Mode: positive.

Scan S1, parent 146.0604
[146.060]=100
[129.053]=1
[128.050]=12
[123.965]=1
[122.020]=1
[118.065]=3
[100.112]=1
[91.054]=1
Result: Ion formula C9H8NO+; adduct and structure open. Estimated probability 1.00. Retention 2.4 min.

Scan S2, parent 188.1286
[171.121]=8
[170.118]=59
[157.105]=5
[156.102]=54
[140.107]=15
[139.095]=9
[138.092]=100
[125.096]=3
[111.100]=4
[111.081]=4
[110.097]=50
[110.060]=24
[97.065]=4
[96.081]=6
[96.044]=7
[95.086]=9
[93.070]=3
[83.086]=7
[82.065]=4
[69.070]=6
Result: Likely formula C9H17NO3 ([M+H]+, ion C9H18NO3+). Estimated probability 0.99. Retention 2.2 min.

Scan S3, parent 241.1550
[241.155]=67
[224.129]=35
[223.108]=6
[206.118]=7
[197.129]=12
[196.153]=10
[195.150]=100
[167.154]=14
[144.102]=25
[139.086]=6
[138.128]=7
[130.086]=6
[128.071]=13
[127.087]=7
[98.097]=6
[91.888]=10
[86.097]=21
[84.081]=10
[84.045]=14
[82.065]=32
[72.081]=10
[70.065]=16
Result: Likely formula C12H20N2O3 ([M+H]+, ion C12H21N2O3+). Class: Carboxylic acids and derivatives. Estimated probability 0.84. Retention 2.3 min.
Candidates for C12H20N2O3 [M+H]+, with the chance of each: CCC(C)C(NC(=O)C1CCC=CN1)C(=O)O (in silico): 0.12; C=C1CNC(C(=O)NC(C(=O)O)C(C)CC)C1 (in silico): 0.04; other: 0.84

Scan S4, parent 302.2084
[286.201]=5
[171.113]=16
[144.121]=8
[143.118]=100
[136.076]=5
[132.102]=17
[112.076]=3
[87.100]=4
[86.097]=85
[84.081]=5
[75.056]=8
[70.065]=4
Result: Likely formula C14H27N3O4 ([M+H]+, ion C14H28N3O4+). Estimated probability 0.98. Retention 2.5 min.
Candidates for C14H27N3O4 [M+H]+, with the chance of each: Gly-Ile-Ile, CCC(C)C(NC(=O)C(NC(=O)CN)C(C)CC)C(=O)O: 0.17; Gly-Leu-Ile, CCC(C)C(NC(=O)C(CC(C)C)NC(=O)CN)C(=O)O: 0.05; Gly-Ile-Leu, CCC(C)C(NC(=O)CN)C(=O)NC(CC(C)C)C(=O)O: 0.04; other: 0.74

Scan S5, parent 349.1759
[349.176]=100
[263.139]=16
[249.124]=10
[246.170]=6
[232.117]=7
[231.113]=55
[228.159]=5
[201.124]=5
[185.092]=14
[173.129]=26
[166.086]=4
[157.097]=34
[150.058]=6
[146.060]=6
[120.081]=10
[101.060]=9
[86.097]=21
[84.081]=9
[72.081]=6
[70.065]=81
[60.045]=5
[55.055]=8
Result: Ion formula probably C18H25N2O5+. Estimated probability 0.81. Retention 2.2 min.

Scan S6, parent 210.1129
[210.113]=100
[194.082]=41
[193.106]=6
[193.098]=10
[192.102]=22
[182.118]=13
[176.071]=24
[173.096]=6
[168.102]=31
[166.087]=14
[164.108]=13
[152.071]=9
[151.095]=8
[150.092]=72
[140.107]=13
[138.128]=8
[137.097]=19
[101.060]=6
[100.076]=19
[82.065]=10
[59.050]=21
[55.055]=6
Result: Ion formula C11H16NO3+; adduct and structure open. Estimated probability 0.97. Retention 2.2 min.

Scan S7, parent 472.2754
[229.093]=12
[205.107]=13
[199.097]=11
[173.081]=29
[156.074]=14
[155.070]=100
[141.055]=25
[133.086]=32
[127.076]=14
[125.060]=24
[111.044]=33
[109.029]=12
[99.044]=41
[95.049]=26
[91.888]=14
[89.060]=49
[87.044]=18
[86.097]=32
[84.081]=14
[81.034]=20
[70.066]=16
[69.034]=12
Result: Ion formula C20H42NO11+; adduct and structure open. Estimated probability 0.97. Retention 2.5 min.

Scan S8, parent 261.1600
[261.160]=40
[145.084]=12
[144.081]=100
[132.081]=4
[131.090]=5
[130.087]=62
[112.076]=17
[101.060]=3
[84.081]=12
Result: Ion formula C15H21N2O2+; adduct and structure open. Estimated probability 1.00. Retention 2.5 min.

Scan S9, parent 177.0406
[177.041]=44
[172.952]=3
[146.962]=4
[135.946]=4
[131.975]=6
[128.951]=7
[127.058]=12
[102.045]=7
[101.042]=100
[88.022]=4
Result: Ion formula C7H13OS2+; adduct and structure open. Possibly formed in the source. Estimated probability 0.94. Retention 2.5 min.

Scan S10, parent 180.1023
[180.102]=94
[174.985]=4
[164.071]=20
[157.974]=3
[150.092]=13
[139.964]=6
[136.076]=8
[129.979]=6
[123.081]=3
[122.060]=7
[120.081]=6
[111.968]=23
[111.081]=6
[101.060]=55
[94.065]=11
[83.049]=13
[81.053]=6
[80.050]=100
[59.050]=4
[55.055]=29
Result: Ion formula C10H14NO2+; adduct and structure open. Estimated probability 0.99. Retention 2.3 min.
Candidates for C10H14NO2 [M]+, with the chance of each: carboxybutylpyridinium, O=C(O)CCCC[n+]1ccccc1: 0.16; other: 0.84

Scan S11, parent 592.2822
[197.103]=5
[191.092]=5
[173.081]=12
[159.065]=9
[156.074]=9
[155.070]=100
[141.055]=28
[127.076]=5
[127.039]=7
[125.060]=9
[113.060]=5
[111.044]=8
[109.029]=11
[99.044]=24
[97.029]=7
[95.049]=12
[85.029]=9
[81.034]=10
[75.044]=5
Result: Likely formula C23H42O16 ([M+NH4]+, ion C23H46NO16+). Estimated probability 0.96. Retention 2.3 min.

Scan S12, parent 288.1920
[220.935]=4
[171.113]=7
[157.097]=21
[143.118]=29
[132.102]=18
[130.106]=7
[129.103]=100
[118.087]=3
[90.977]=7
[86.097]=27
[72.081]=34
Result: Likely formula C13H25N3O4 ([M+H]+, ion C13H26N3O4+). Estimated probability 0.97. Retention 2.1 min.
Candidates for C13H25N3O4 [M+H]+, with the chance of each: Gly-Val-Leu, CC(C)CC(NC(=O)C(NC(=O)CN)C(C)C)C(=O)O: 0.32; Gly-Val-Ile, CCC(C)C(NC(=O)C(NC(=O)CN)C(C)C)C(=O)O: 0.07; other: 0.61

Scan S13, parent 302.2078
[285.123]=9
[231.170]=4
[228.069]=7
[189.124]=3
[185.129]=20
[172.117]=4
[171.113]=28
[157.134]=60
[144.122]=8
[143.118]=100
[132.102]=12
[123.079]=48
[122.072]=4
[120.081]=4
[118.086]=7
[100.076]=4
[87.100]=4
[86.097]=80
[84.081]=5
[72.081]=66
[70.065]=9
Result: Likely formula C14H27N3O4 ([M+H]+, ion C14H28N3O4+). Estimated probability 0.96. Retention 2.1 min.
Candidates for C14H27N3O4 [M+H]+, with the chance of each: Ala-Val-Ile, CCC(C)C(NC(=O)C(NC(=O)C(C)N)C(C)C)C(=O)O: 0.17; Ala-Val-Leu, CC(C)CC(NC(=O)C(NC(=O)C(C)N)C(C)C)C(=O)O: 0.12; other: 0.71

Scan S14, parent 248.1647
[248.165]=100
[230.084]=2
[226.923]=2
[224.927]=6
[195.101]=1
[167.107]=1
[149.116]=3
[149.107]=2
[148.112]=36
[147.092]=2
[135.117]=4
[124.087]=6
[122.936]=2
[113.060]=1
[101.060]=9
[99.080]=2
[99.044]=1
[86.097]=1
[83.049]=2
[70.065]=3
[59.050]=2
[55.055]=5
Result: Ion formula C15H22NO2+; adduct and structure open. Estimated probability 0.99. Retention 2.4 min.

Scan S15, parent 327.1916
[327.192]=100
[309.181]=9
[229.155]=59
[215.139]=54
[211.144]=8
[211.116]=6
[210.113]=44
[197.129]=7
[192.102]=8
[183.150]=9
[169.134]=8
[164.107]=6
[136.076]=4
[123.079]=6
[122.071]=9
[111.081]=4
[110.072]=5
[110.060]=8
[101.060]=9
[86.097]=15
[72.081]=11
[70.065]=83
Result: Likely formula C16H26N2O5 ([M+H]+, ion C16H27N2O5+). Estimated probability 0.96. Retention 2.3 min.

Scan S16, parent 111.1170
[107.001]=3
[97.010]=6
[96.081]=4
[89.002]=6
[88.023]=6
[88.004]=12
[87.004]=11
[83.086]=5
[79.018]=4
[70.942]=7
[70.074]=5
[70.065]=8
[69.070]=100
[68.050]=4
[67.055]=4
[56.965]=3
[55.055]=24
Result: Ion formula C8H15+; adduct and structure open. Estimated probability 0.99. Retention 2.3 min.

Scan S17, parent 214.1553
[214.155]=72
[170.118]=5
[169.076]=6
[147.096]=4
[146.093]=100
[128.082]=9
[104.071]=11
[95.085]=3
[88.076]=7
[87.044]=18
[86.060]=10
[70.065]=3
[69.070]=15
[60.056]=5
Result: Likely formula C10H19N3O2 ([M+H]+, ion C10H20N3O2+). Estimated probability 0.96. Retention 2.1 min.
Candidates for C10H19N3O2 [M+H]+, with the chance of each: CC(C)=CCNC(N)=NCCCC(=O)O: 0.21; N-(3-carboxypropyl)-N-(3-methyl-2-butenyl) guanidine, CC(C)=CCN(CCCC(=O)O)C(=N)N: 0.10; CC(C)=CCOC(=O)CCCN=C(N)N (in silico): 0.06; other: 0.63

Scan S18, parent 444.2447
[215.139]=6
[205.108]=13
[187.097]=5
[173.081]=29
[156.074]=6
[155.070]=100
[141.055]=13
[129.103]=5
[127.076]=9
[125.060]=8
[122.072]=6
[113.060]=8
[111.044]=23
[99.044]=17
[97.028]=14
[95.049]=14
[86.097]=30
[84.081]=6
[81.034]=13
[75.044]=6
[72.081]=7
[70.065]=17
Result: Ion formula C18H38NO11+; adduct and structure open. Estimated probability 0.95. Retention 2.5 min.

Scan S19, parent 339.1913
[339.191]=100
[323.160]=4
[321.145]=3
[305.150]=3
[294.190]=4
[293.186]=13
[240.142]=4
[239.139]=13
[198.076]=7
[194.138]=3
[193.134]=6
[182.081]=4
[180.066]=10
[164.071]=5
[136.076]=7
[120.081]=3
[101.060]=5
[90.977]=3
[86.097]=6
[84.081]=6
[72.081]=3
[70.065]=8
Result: Likely formula C17H26N2O5 ([M+H]+, ion C17H27N2O5+). Estimated probability 0.71. Retention 2.2 min.

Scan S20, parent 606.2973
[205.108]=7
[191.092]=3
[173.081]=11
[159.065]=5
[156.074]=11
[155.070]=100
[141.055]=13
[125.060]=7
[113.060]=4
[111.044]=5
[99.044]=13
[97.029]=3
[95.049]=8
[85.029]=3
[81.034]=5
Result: Likely formula C24H44O16 ([M+NH4]+, ion C24H48NO16+). Estimated probability 0.95. Retention 2.5 min.
Candidates for C24H44O16 [M+NH4]+, with the chance of each: COCC1OC(OC2C(COC)OC(OC3C(COC)OC(O)C(OC)C3O)C(OC)C2O)C(OC)C(O)C1O: 0.44; COC1C(O)OC(CO)C(OC2OC(CO)C(OC3OC(CO)C(O)C(OC)C3OC)C(OC)C2OC)C1OC: 0.08; COCC1OC(OC2C(COC)OC(OC3C(COC)OC(O)C(O)C3OC)C(O)C2OC)C(O)C(OC)C1O: 0.06; other: 0.42

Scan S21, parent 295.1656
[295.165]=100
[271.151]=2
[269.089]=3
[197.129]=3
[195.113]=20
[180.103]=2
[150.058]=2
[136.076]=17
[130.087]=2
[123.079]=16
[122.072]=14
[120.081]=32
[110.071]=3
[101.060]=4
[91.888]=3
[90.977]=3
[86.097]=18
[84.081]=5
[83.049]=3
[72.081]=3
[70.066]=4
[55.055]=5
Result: Ion formula C15H23N2O4+; adduct and structure open. Estimated probability 0.98. Retention 2.2 min.

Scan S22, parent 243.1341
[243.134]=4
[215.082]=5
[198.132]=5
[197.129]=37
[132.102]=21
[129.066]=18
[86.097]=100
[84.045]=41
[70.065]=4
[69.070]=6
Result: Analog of Pyroglutamylvaline (CC(C)C(NC(=O)C1CCC(=O)N1)C(=O)O); mass difference +14.0157, +CH2. Ion C11H19N2O4+, neutral C11H18N2O4. Suggests one more CH2 (methylated form or homolog). The scaffold is a hypothesis. Retention 2.2 min.

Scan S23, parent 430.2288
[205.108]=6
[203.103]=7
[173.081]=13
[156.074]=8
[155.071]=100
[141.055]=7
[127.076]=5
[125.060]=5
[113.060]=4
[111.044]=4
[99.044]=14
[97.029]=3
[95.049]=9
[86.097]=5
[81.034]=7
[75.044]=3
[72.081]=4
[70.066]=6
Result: Likely formula C17H32O11 ([M+NH4]+, ion C17H36NO11+). Class: Organooxygen compounds. Estimated probability 0.94. Retention 2.2 min.

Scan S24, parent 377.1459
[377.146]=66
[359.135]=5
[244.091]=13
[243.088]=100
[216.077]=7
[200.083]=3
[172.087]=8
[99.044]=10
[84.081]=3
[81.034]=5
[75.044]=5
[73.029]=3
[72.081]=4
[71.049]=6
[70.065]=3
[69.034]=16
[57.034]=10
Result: [M+H]+, C17H20N4O6, c1(=O)[nH]c(=O)nc2n(CC(O)C(O)C(O)CO)c3cc(C)c(C)cc3nc1-2, Riboflavin [level 2]. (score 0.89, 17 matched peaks). Retention 2.4 min.

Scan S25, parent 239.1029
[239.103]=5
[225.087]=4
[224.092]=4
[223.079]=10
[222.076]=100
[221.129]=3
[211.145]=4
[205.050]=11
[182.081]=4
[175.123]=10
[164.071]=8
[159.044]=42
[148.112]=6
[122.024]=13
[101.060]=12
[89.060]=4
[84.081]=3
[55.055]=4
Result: Ion formula C11H15N2O4+; adduct and structure open. Estimated probability 0.98. Retention 2.3 min.
